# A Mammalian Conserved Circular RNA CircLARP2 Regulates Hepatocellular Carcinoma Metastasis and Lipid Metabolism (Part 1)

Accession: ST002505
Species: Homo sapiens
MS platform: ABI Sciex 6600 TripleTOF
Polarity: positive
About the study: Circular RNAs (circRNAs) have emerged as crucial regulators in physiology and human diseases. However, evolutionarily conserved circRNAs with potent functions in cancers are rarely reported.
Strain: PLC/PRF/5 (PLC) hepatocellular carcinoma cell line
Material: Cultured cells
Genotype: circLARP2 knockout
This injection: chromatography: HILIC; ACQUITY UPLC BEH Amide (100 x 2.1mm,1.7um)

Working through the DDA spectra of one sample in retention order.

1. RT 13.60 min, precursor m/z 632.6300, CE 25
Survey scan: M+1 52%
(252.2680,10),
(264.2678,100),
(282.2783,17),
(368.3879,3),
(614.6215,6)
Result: Composition C42H82NO2+; not identified further.
Peaks:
252.2680 C17H34N+
264.2678 C18H34N+
282.2783 C18H36NO+

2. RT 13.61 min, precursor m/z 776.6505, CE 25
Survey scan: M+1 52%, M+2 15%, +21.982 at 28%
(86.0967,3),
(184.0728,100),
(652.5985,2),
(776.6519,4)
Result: Lipid: PC O-36:0 (C44H90NO7P, [M+H]+). Sum composition; the individual chains are not resolved.
Peaks:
184.0728 C5H15NO4P+
776.6519 C44H91NO7P+ precursor

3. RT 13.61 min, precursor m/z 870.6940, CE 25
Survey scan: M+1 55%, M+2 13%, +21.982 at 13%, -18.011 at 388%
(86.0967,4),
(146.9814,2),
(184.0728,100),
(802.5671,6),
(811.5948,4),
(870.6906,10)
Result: Likely formula C50H96NO8P ([M+H]+, ion C50H97NO8P+).
Peaks:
86.0967 C5H12N+
184.0728 C5H15NO4P+
870.6906 C50H97NO8P+ precursor

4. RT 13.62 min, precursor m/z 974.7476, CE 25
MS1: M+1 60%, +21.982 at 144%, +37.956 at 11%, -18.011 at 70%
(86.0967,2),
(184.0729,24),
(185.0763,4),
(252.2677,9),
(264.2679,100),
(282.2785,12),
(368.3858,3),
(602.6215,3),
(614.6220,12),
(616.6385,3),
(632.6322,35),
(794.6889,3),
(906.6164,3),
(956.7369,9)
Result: Likely formula C54H103NO13 ([M+H]+, ion C54H104NO13+).
Peaks:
184.0729 C9H12O4+•
252.2677 C17H34N+
264.2679 C18H34N+
282.2785 C18H36NO+
614.6220 C42H80NO+

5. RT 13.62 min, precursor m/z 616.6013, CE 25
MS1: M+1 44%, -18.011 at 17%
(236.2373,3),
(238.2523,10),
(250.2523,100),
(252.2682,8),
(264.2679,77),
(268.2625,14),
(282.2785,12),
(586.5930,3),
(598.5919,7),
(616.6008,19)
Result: Composition C41H78NO2+; not identified further. Likely class: Sphingolipids.
Peaks:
238.2523 C16H32N+
250.2523 C17H32N+
252.2682 C17H34N+
264.2679 C18H34N+
282.2785 C18H36NO+
598.5919 C41H76NO+ loss of H2O
616.6008 C41H78NO2+ precursor

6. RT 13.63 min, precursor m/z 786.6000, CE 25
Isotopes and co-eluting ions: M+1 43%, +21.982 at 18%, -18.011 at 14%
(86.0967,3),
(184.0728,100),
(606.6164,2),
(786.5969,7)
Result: Composition C44H85NO8P+; not identified further. Likely class: Glycerophospholipids.
Peaks:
184.0728 C5H15NO4P+
786.5969 C44H85NO8P+ precursor

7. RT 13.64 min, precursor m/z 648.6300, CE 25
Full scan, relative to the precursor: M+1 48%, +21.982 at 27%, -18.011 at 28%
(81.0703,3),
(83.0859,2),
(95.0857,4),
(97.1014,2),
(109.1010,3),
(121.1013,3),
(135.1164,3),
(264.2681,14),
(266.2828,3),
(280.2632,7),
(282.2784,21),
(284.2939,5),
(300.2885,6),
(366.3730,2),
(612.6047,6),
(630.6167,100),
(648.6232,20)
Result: [M+H]+ of Cer 42:2;O2, C42H81NO3.
Peaks:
95.0857 C7H11+
264.2681 C18H34N+
280.2632 C18H34NO+
282.2784 C18H36NO+
630.6167 C42H80NO2+ loss of H2O
648.6232 C42H82NO3+ precursor

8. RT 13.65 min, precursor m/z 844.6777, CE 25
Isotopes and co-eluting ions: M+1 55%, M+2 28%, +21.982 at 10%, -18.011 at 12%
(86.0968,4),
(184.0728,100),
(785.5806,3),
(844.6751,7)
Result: [M+H]+ of PC 40:1, C48H94NO8P (rule-based lipid annotation). Sum composition; the individual chains are not resolved.
Peaks:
184.0728 C5H15NO4P+
844.6751 C48H95NO8P+ precursor
